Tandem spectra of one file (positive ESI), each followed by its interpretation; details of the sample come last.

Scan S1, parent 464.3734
57.0705 151 C4H9+
67.0538 92 C5H7+
69.0695 146 C5H9+
81.0693 74 C6H9+
93.0694 167 C7H9+
107.0840 121
109.1011 106 C8H13+
111.1161 113 C8H15+
119.0855 241 C9H11+
121.0642 153 C8H9O+
121.0996 253
135.0797 261 C9H11O+
137.0957 108 C9H13O+
139.0733 119
141.0891 89
149.0975 280
153.0909 187 C9H13O2+
163.1480 350 C12H19+
167.1066 228 C10H15O2+
177.1612 81
181.1199 72
187.1477 388 C14H19+
205.1576 428 C14H21O+
206.1554 79
217.1577 78 C15H21O+
219.2066 73
223.1685 999 C14H23O2+
261.1837 76 C17H25O2+
301.2556 88
335.2157 158
393.3170 127
411.3251 342 C28H43O2+ (loss of 2 H2O + NH3)
412.3259 76
429.3351 366 C28H45O3+ (loss of H2O + NH3)
447.3446 273 C28H47O4+ (loss of NH3)
448.3499 92
Call: Best ion formula, uncertain: C28H50NO4+.

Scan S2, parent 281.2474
41.0388 182 C3H5+
43.0547 430 C3H7+
55.0167 60 C3H3O+
55.0544 637 C4H7+
57.0332 86 C3H5O+
57.0697 999 C4H9+
67.0545 346 C5H7+
69.0701 748 C5H9+
71.0858 876 C5H11+
73.0384 137
81.0695 882 C6H9+
83.0513 83
83.0854 350 C6H11+ (loss of C12H22O2)
84.9609 120
85.1003 195 C6H13+ (loss of C12H20O2)
91.0191 114
91.0522 89
95.0855 255 C7H11+ (loss of C11H22O2)
97.0647 72 C6H9O+ (loss of C12H24O)
97.0998 313
99.0779 108
107.0845 64 C8H11+ (loss of C10H22O2)
109.1012 473 C8H13+ (loss of C10H20O2)
111.0804 55 C7H11O+ (loss of C11H22O)
113.0606 133
119.0839 139
121.1021 183
123.1172 331 C9H15+ (loss of C9H18O2)
149.1319 85 C11H17+ (loss of C7H16O2)
151.1463 106
155.1051 100
163.1465 82
207.1744 84 C14H23O+ (loss of C4H10O)
232.0072 97
263.0333 75
265.0212 86
Call: Precursor ion composition C18H33O2+; no structure assigned.

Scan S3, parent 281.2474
43.0547 570 C3H7+
55.0546 780 C4H7+
57.0701 999 C4H9+
67.0540 342 C5H7+
69.0699 578 C5H9+
71.0481 56 C4H7O+
71.0850 627 C5H11+
73.0667 139
74.0594 58
79.0551 108
81.0700 454 C6H9+
83.0485 157 C5H7O+ (loss of C13H26O)
83.0856 273 C6H11+ (loss of C12H22O2)
85.1010 353 C6H13+ (loss of C12H20O2)
88.9789 61
93.0704 129 C7H9+ (loss of C11H24O2)
95.0853 673 C7H11+ (loss of C11H22O2)
97.0643 57 C6H9O+ (loss of C12H24O)
97.1008 183 C7H13+ (loss of C11H20O2)
107.0862 65 C8H11+ (loss of C10H22O2)
109.0989 278
110.1027 88
111.1158 132 C8H15+ (loss of C10H18O2)
113.0607 87
121.0989 64
123.1155 129 C9H15+ (loss of C9H18O2)
135.1142 85
137.1335 107
147.1154 121
149.1317 64 C11H17+ (loss of C7H16O2)
152.0025 75
161.1306 81
179.1750 64
245.2118 68
263.2333 58
265.0209 173
Call: Ion formula C18H33O2+; adduct and structure open. Likely class: Fatty Acyls.

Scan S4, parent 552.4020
86.0967 32
104.1072 486 C5H14NO+
184.0726 927 C5H15NO4P+
185.0779 51
534.3873 205 C28H57NO6P+ (loss of H2O)
552.4008 999 C28H59NO7P+ precursor
Call: LPC 20:0, C28H58NO7P, [M+H]+; lysophosphatidylcholine by its class-specific fragments.

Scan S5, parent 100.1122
43.0550 42 C3H7+ (loss of C3H7N)
44.0502 999 C2H6N+ (loss of C4H8)
55.0548 623 C4H7+ (loss of C2H7N)
55.9346 90
55.9572 46
56.0495 86 C3H6N+ (loss of C3H8)
58.0292 103
59.0502 39
69.0341 60
70.0636 82
71.9292 542
71.9512 64
72.0807 242 C4H10N+ (loss of C2H4)
72.9368 378
82.0656 128
83.0838 45
100.1121 257 C6H14N+ precursor
Call: Likely formula C6H13N ([M+H]+, ion C6H14N+).
Ranked candidates for C6H13N [M+H]+: CC1CCCCN1 0.23 | 4-Methylpiperidine, CC1CCNCC1 0.06 | Hexamethyleneimine, C1CCCNCC1 0.05 | Cyclohexylamine, NC1CCCCC1 0.05 | not listed 0.61

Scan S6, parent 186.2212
41.0394 259 C3H5+ (loss of C9H23N)
44.0489 14
57.0700 385 C4H9+ (loss of C8H19N)
72.0799 12
74.0970 172 C4H12N+ (loss of C8H16)
80.9601 23
86.0960 46 C5H12N+ (loss of C7H16)
100.9573 26
109.9529 19
128.1441 73
130.1585 381 C8H20N+ (loss of C4H8)
154.8885 14
158.0578 22
158.8863 32
186.2209 999 C12H28N+ precursor
Call: Ion formula C12H28N+; adduct and structure open. Likely class: Organonitrogen compounds.

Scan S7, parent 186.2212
41.0393 161
44.0499 28
55.9349 43
57.0702 269 C4H9+ (loss of C8H19N)
74.0966 187 C4H12N+ (loss of C8H16)
96.0799 34
118.0639 25
128.1433 54 C8H18N+ (loss of C4H10)
130.1586 594 C8H20N+ (loss of C4H8)
186.2209 999 C12H28N+ precursor
Call: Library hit: Tributylamine; C12H27N; [M+H]+; CCCCN(CCCC)CCCC.

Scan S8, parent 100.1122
41.0392 70 C3H5+ (loss of C3H9N)
43.0192 72
44.0501 999 C2H6N+ (loss of C4H8)
55.0174 44
55.0541 303 C4H7+ (loss of C2H7N)
55.9342 67
56.0500 44 C3H6N+ (loss of C3H8)
58.0293 523
58.9424 83
69.0338 94
70.0654 62 C4H8N+ (loss of C2H6)
71.9296 611
72.0808 447 C4H10N+ (loss of C2H4)
72.9366 155
81.9766 30
83.0854 207 C6H11+ (loss of NH3)
98.0587 80
100.1111 383 C6H14N+ precursor
Call: Likely formula C6H13N ([M+H]+, ion C6H14N+).
Ranked candidates for C6H13N [M+H]+: CC1CCCCN1 0.13 | Cyclohexylamine, NC1CCCCC1 0.06 | 2,5-dimethylpyrrolidine, CC1CCC(C)N1 0.03 | not listed 0.78

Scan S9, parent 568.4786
43.0192 131
45.0339 275 C2H5O+
57.0700 331 C4H9+
71.0504 53
73.0637 121 C4H9O+
74.0984 109
85.1016 234 C6H13+
89.0595 739
99.1142 62
100.1120 144
101.0964 409 C6H13O+
113.1327 118 C8H17+
117.0912 119 C6H13O2+
133.0855 187
145.1228 453 C8H17O2+
177.1077 98
179.1263 139 C8H19O4+
189.1495 150 C13H19N+•
199.1452 67
213.2254 70
221.1379 120
224.0096 70
237.0754 94
257.2458 209 C16H33O2+
265.1604 140
278.8909 61
281.0489 126
295.1901 86 C17H27O4+
301.2696 163
327.1857 78
376.8655 64
383.2530 129
407.3336 58 C22H47O6+ (loss of C8H19NO2)
451.3596 72 C24H51O7+ (loss of C6H15NO)
551.4532 170 C30H63O8+ (loss of NH3)
568.4760 999 C30H66NO8+ precursor
Call: Ion formula C30H66NO8+; adduct and structure open. Likely class: Organooxygen compounds.

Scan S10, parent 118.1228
44.0500 751 C2H6N+ (loss of C4H10O)
45.0342 322 C2H5O+ (loss of C4H11N)
46.0657 98 C2H8N+ (loss of C4H8O)
58.0654 636 C3H8N+ (loss of C3H8O)
59.0733 999
72.0812 667 C4H10N+ (loss of C2H6O)
74.0965 199 C4H12N+ (loss of C2H4O)
90.0900 38
100.1122 450 C6H14N+ (loss of H2O)
118.1225 247 C6H16NO+ precursor
Call: Ion formula C6H16NO+; adduct and structure open. Likely class: Organonitrogen compounds.

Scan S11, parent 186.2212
41.0388 100 C3H5+ (loss of C9H23N)
57.0704 342 C4H9+ (loss of C8H19N)
72.0802 48 C4H10N+ (loss of C8H18)
74.0965 101 C4H12N+ (loss of C8H16)
86.0956 13
100.9558 14
101.9644 16
128.1435 80 C8H18N+ (loss of C4H10)
130.1590 356 C8H20N+ (loss of C4H8)
186.2213 999 C12H28N+ precursor
Call: Ion formula C12H28N+; adduct and structure open. Likely class: Organonitrogen compounds.

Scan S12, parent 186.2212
41.0390 96 C3H5+ (loss of C9H23N)
46.0651 25
56.9661 27
57.0703 722 C4H9+ (loss of C8H19N)
72.0815 72 C4H10N+ (loss of C8H18)
74.0964 122 C4H12N+ (loss of C8H16)
84.9602 64
86.0951 50
110.9718 42
115.0345 35
128.1446 34
130.0618 23
130.1590 614 C8H20N+ (loss of C4H8)
186.2211 999 C12H28N+ precursor
Call: Ion formula C12H28N+; adduct and structure open. Likely class: Organonitrogen compounds.

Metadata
Species: Homo sapiens
Instrument: 6545 Q-TOF LC/MS
Study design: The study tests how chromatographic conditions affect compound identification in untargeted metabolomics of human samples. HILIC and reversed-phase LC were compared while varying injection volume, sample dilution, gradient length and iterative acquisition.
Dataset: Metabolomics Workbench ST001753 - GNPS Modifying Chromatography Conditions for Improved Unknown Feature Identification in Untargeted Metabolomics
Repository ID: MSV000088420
